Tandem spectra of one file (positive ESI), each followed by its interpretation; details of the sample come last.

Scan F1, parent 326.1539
strong (>30%): 326.1533 [C18H20N3O3+ precursor] 280.1469 [C17H18N3O+]
medium (5-30%): 281.1494 167.0672 140.0536
weak (<5%): 268.2120
-> C18H20N3O3+; most likely C18H19N3O3 as [M+H]+. No structure assigned. It comes off at 1197 s.
Possible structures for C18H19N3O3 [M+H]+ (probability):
- CC(C)CC(NC(=O)c1cc2c(cn1)[nH]c1ccccc12)C(=O)O 9%
- CCC(C)C(NC(=O)c1cc2c(cn1)[nH]c1ccccc12)C(=O)O 5%
- none of these 86%

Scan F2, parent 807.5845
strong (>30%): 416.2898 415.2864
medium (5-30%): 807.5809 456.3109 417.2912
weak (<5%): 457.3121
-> The ion is C48H80NaO8+. Class: Steroids and steroid derivatives. It comes off at 1221 s.

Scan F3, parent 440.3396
strong (>30%): 387.2947 369.2825 [C25H37O2+]
medium (5-30%): 388.2932 370.2863 337.2530 [C24H33O+]
weak (<5%): 371.2900 319.2402 119.0835 107.0911 105.0696
-> The ion is C25H46NO5+. Class: Steroids and steroid derivatives. It comes off at 1223 s.

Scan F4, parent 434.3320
strong (>30%): 416.3204 [C26H42NO3+] 341.2854 [C24H37O+]
medium (5-30%): 418.3271 417.3210 342.2936 324.2805 323.2745 [C24H35+] 105.0710 [C8H9+]
weak (<5%): 109.1027 107.0866 [C8H11+] 95.0821
-> Glycolithocholic acid, CC(CCC(=O)NCC(=O)O)C1CCC2C3CCC4CC(O)CCC4(C)C3CCC12C or a close isomer (C26H43NO4, [M+H]+). Class: Steroids and steroid derivatives. It comes off at 1239 s.
Possible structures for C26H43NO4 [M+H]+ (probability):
- Glycolithocholic acid, CC(CCC(=O)NCC(=O)O)C1CCC2C3CCC4CC(O)CCC4(C)C3CCC12C 44%
- none of these 56%

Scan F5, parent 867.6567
strong (>30%): 435.3359 434.3271 [C26H44NO4+] 418.3296 417.3252 416.3218 341.2850 [C24H37O+]
medium (5-30%): 478.3019 436.3425 [C26H46NO4+] 342.2819 [C23H36NO+] 339.2804 [C23H35N2+] 324.2803 323.2800
weak (<5%): 350.2674 [C21H36NO3+] 107.0726
-> The ion is C52H87N2O8+. Class: Steroids and steroid derivatives. It comes off at 1243 s.

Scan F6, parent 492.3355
strong (>30%): 414.3048 [C26H40NO3+]
medium (5-30%): 416.3209 [C26H42NO3+] 415.3092 339.2729
weak (<5%): 474.3179 387.2592 369.2558 351.2269 340.2740 321.2636 [C17H37O5+] 304.1926 107.0884 105.0720
-> C28H46NO6+; most likely C28H45NO6 as [M+H]+. No structure assigned. Class: Steroids and steroid derivatives. It comes off at 1246 s.
Possible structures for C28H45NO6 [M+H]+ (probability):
- CC(=O)OC1CCC2(C)C(CCC3C2CC(O)C2(C)C(C(C)CCC(=O)NCC(=O)O)CCC32)C1 (in silico) 9%
- CC(=O)OC1CCC2(C)C(C1)CC(O)C1C2CCC2(C)C(C(C)CCC(=O)NCC(=O)O)CCC12 (in silico) 3%
- none of these 88%

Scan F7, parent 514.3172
strong (>30%): 514.3192 [C28H45NNaO6+ precursor]
medium (5-30%): 454.2925 [C26H41NNaO4+]
weak (<5%): 512.2549 476.3415 455.3039 453.3015 [C27H42NaO4+] 417.3161 416.3313 415.3099 413.3125 401.2976 341.2847 311.2024 [C21H27O2+] 267.1697 [C17H24NaO+]
-> C28H45NNaO6+; most likely C28H45NO6 as [M+Na]+. No structure assigned. Class: Steroids and steroid derivatives. Another ion of the same compound would help confirm this. It comes off at 1246 s.

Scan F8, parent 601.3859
strong (>30%): 412.2886 [C26H38NO3+]
medium (5-30%): 548.3380 [C34H46NO5+] 449.3071 448.3044 [C26H42NO5+] 431.3029 430.3004 [C26H40NO4+] 414.2893 413.2900 337.2542 [C24H33O+]
weak (<5%): 584.3609 [C34H50NO7+] 568.3127 566.3611 338.2544 319.2497 [C17H35O5+]
-> C34H53N2O7+; most likely C34H49NO7 as [M+NH4]+. No structure assigned. Class: Steroids and steroid derivatives. It comes off at 1256 s.
Possible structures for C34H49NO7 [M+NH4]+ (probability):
- CC(CCC(=O)NCC(=O)O)C1CCC2C3C(O)CC4CC(OC(=O)Cc5ccccc5)CCC4(C)C3CC(O)C12C (in silico) 9%
- CC(CCC(=O)NCC(=O)O)C1CCC2C3C(O)CC4CC(O)CCC4(C)C3CC(OC(=O)Cc3ccccc3)C12C (in silico) 5%
- none of these 86%

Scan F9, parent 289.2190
strong (>30%): 271.2033 [C19H27O+] 105.0717 [C8H9+] 91.0528 [C7H7+]
medium (5-30%): 272.2073 145.1058 135.1208 133.0985 131.0879 129.0727 117.0709 [C9H9+] 109.1043 107.0863 [C8H11+] 106.0770 95.0502 [C6H7O+]
-> The ion is C19H29O2+. It comes off at 1261 s.
Possible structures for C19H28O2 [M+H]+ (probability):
- boldenone-m, CC12C=CC(=O)CC1CCC1C2CCC2(C)C(O)CCC12 22%
- Normethandrone, CC1(O)CCC2C3CCC4=CC(=O)CCC4C3CCC21C 9%
- CC12C=CC(O)CC1=CCC1C2CCC2(C)C(O)CCC12 6%
- none of these 63%

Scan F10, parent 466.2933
strong (>30%): 325.2747 [C20H37O3+]
medium (5-30%): 451.2794 450.2650 [C21H41NO7P+] 448.3064 433.2935 413.2641 [C19H42O7P+] 404.2666 326.2812 303.1781 299.2091 295.2451 291.1498 287.1376 105.0636
-> Level 3: LPE 17:1 | C22H44NO7P | [M+H]+. The chain is known only by its carbons and double bonds. It comes off at 1288 s.

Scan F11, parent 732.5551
strong (>30%): 732.5537 [C40H75N3NaO7+ precursor] 715.5248 [C40H72N2NaO7+]
medium (5-30%): 730.5118 717.5393 716.5046 465.3513 425.3232 421.3309 407.3077 [C20H43N2O6+] 406.2964 405.3035 [C25H41O4+] 389.2188 349.2590 291.2185 [C15H31O5+]
-> Best formula C40H75N3O7 as [M+Na]+; not identified further. It comes off at 1295 s.

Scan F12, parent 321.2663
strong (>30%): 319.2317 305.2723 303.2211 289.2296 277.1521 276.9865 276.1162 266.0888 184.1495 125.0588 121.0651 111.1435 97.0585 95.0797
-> Not annotated. It comes off at 1307 s.

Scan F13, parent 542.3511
strong (>30%): 371.2618 [C24H35O3+] 353.2500 [C24H33O2+]
medium (5-30%): 542.3536 [C32H48NO6+ precursor] 507.3176 501.3232 [C30H45O6+] 490.3071 489.3082 389.2727 372.2659 355.2567 354.2536 335.2403
weak (<5%): 508.3288 502.3264
-> C32H48NO6+; most likely C32H44O6 as [M+NH4]+. No structure assigned. Class: Steroids and steroid derivatives. It comes off at 1315 s.

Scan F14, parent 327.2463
strong (>30%): 268.2072 [C19H26N+]
medium (5-30%): 327.2436 [C21H31N2O+ precursor] 310.2239 269.2112
-> The ion is C21H31N2O+. It comes off at 1318 s.

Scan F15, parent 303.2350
strong (>30%): 285.2227 [C20H29O+] 267.2078 105.0704 [C8H9+]
medium (5-30%): 303.2355 [C20H31O2+ precursor] 286.2196 268.2156 133.1008 [C10H13+] 131.0874 [C10H11+] 119.0857 [C9H11+] 115.0535 [C9H7+] 109.1029 [C8H13+] 107.0844 [C8H11+] 95.0836 91.0489
-> The ion is C20H31O2+. It comes off at 1348 s.

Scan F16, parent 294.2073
strong (>30%): 105.0717 [C8H9+]
medium (5-30%): 221.1168 [C13H17O3+] 161.0931 146.0811 137.0670 133.1021 [C10H13+] 131.0535 121.0699 119.0831 118.0740 117.0699 [C9H9+] 106.0708 103.0567 91.0510
-> The ion is C17H28NO3+. It comes off at 1409 s.

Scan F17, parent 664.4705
strong (>30%): 664.4703 [C34H66NO11+ precursor] 647.4407 [C34H63O11+]
medium (5-30%): 648.4442 535.3183 [C26H47O11+] 389.3021 321.2446 [C20H33O3+] 277.2190 [C18H29O2+]
weak (<5%): 649.4581 603.4166 [C32H59O10+] 551.5015 536.3109 [C25H46NO11+] 309.1855 [C21H25O2+] 278.2164 121.0659 [C8H9O+]
-> C34H66NO11+; most likely C34H62O11 as [M+NH4]+. No structure assigned. It comes off at 1417 s.
Possible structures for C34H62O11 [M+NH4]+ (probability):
- Oxtoxynol-10, CC(C)(C)CC(C)(C)c1ccc(OCCOCCOCCOCCOCCOCCOCCOCCOCCOCCO)cc1 48%
- CCCCCC(C)(C)c1ccc(OCCOCCOCCOCCOCCOCCOCCOCCOCCOCCO)cc1 7%
- CCCCCCCCc1ccc(OCCOCCOCCOCCOCCOCCOCCOCCOCCOCCO)cc1 4%
- CCCCCCCCc1ccccc1OCCOCCOCCOCCOCCOCCOCCOCCOCCOCCO 4%
- none of these 37%

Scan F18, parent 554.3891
strong (>30%): 519.3655 518.3650 [C34H48NO3+] 105.0693 [C8H9+]
medium (5-30%): 554.3882 [C34H52NO5+ precursor] 552.3397 551.3406 537.3976 536.3702 [C34H50NO4+] 520.3875 396.2931 [C26H38NO2+] 340.2760 339.2675 [C24H35O+] 322.2590 [C16H36NO5+] 321.2598 [C24H33+]
-> The ion is C34H52NO5+. Class: Steroids and steroid derivatives. It comes off at 1447 s.
Possible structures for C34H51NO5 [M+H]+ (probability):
- CC(CCC(=O)NCC(=O)OCCc1ccccc1)C1CCC2C3C(O)CC4CC(O)CCC4(C)C3CCC12C (in silico) 6%
- CC(CCC(=O)NCC(=O)OCCc1ccccc1)C1CCC2C3CCC4CC(O)CCC4(C)C3CC(O)C12C (in silico) 4%
- none of these 90%

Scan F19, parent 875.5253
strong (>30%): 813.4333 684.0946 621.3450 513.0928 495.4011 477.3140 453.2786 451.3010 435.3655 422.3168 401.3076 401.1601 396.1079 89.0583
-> No confident match or formula. It comes off at 1509 s.

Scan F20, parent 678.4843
strong (>30%): 678.4850 [C35H68NO11+ precursor] 661.4591 [C35H65O11+]
medium (5-30%): 663.4612 662.4582 537.4936 [C34H65O4+] 535.3179 [C26H47O11+] 335.2612 291.2323 [C19H31O2+]
weak (<5%): 538.4853 [C33H64NO4+] 536.3207 353.2155 317.2512 [C21H33O2+] 292.2386 121.0650 [C8H9O+]
-> C35H68NO11+; most likely C35H64O11 as [M+NH4]+. No structure assigned. It comes off at 1526 s.
Possible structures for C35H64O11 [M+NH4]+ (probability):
- CCCCCCCCCc1ccc(OCCOCCOCCOCCOCCOCCOCCOCCOCCOCCO)cc1 49%
- CC(C)CCCCCCc1ccc(OCCOCCOCCOCCOCCOCCOCCOCCOCCOCCO)cc1 4%
- CCCCCCCCCc1ccccc1OCCOCCOCCOCCOCCOCCOCCOCCOCCOCCO 4%
- CC(C)C(C)CC(C)(C)c1ccc(OCCOCCOCCOCCOCCOCCOCCOCCOCCOCCO)cc1 4%
- CCCCCCC(C)(C)c1ccc(OCCOCCOCCOCCOCCOCCOCCOCCOCCOCCO)cc1 4%
- none of these 35%

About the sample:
Source: Micromonospora craterilacus
Instrument: micrOTOF-Q II
Preparation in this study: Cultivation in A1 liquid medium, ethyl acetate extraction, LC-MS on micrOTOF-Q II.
Sample: extract: ethyl acetate; material: culture extract; medium: A1 liquid medium
Study: Dataset Creation from GNPS Molcular Networking - LOTE03
